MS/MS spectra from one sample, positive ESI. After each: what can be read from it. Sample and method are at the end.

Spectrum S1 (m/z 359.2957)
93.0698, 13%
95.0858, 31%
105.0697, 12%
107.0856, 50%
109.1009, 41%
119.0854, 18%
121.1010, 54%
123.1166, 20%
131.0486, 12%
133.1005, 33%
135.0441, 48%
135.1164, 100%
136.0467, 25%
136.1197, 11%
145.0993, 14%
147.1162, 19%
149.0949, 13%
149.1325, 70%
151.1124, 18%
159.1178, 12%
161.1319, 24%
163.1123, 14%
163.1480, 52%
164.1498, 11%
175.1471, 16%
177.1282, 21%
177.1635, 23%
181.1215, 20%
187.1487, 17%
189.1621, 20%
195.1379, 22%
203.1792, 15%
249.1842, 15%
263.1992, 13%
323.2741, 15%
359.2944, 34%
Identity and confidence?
Composition C24H39O2+; not identified further. Likely class: Steroids and steroid derivatives. Eluted at 599 s.
Peaks:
- 93.0698 = C7H9+
- 95.0858 = C7H11+
- 105.0697 = C8H9+
- 107.0856 = C8H11+
- 109.1009 = C8H13+
- 119.0854 = C9H11+
- 121.1010 = C9H13+
- 123.1166 = C9H15+
- 131.0486 = C9H7O+
- 133.1005 = C10H13+
- 135.0441 = C8H7O2+
- 135.1164 = C10H15+
- 147.1162 = C11H15+
- 149.0949 = C10H13O+
- 149.1325 = C11H17+
- 151.1124 = C10H15O+
- 161.1319 = C12H17+ (loss of C12H22O2)
- 163.1123 = C11H15O+ (loss of C13H24O)
- 163.1480 = C12H19+ (loss of C12H20O2)
- 175.1471 = C13H19+ (loss of C11H20O2)
- 177.1282 = C12H17O+ (loss of C12H22O)
- 177.1635 = C13H21+ (loss of C11H18O2)
- 181.1215 = C11H17O2+ (loss of C13H22)
- 187.1487 = C14H19+ (loss of C10H20O2)
- 189.1621 = C14H21+ (loss of C10H18O2)
- 195.1379 = C12H19O2+ (loss of C12H20)
- 203.1792 = C15H23+ (loss of C9H16O2)
- 249.1842 = C16H25O2+ (loss of C8H14)
- 263.1992 = C17H27O2+ (loss of C7H12)
- 323.2741 = C24H35+ (loss of 2 H2O)
- 359.2944 = C24H39O2+ (precursor)

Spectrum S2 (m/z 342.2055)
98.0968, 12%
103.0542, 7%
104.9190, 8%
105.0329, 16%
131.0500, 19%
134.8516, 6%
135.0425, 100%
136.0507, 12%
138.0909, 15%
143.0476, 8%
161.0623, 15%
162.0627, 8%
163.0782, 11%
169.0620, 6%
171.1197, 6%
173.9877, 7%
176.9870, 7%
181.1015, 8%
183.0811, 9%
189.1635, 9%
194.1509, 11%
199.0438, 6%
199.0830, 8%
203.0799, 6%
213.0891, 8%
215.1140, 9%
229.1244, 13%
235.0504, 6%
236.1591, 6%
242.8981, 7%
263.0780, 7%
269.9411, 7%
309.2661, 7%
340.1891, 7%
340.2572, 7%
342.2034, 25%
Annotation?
Composition C21H28NO3+; not identified further. Eluted at 585 s.
Peaks:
- 98.0968 = C6H12N+
- 103.0542 = C8H7+
- 105.0329 = C7H5O+
- 131.0500 = C9H7O+
- 135.0425 = C8H7O2+
- 136.0507 = C8H8O2+•
- 138.0909 = C8H12NO+
- 143.0476 = C10H7O+ (loss of C11H21NO2)
- 181.1015 = C14H13+ (loss of C7H15NO3)
- 183.0811 = C13H11O+ (loss of C8H17NO2)
- 189.1635 = C14H21+ (loss of C7H7NO3)
- 213.0891 = C14H13O2+ (loss of C7H15NO)
- 342.2034 = C21H28NO3+ (precursor)

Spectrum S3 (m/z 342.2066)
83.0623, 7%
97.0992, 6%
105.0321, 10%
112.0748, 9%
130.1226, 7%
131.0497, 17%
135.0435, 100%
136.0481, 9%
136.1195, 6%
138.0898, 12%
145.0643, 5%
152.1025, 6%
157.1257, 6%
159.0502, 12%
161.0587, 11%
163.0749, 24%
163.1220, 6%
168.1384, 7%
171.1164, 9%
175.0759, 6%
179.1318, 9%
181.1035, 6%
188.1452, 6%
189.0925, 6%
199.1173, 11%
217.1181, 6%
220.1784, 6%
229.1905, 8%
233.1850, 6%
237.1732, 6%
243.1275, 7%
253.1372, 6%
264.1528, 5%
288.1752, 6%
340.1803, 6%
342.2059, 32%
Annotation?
Composition C21H28NO3+; not identified further. Likely class: Benzodioxoles. Eluted at 587 s.
Peaks:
- 105.0321 = C7H5O+
- 112.0748 = C6H10NO+
- 130.1226 = C7H16NO+
- 131.0497 = C9H7O+
- 135.0435 = C8H7O2+
- 138.0898 = C8H12NO+
- 145.0643 = C10H9O+ (loss of C11H19NO2)
- 161.0587 = C10H9O2+ (loss of C11H19NO)
- 163.0749 = C10H11O2+ (loss of C11H17NO)
- 168.1384 = C10H18NO+ (loss of C11H10O2)
- 171.1164 = C13H15+ (loss of C8H13NO3)
- 175.0759 = C11H11O2+ (loss of C10H17NO)
- 288.1752 = C21H22N+ (loss of 3 H2O)
- 342.2059 = C21H28NO3+ (precursor)

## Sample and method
Organism: Homo sapiens
Mass spectrometer: maXis
Study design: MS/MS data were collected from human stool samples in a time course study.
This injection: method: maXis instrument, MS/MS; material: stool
Data set: Human Stool Study from Human Stool
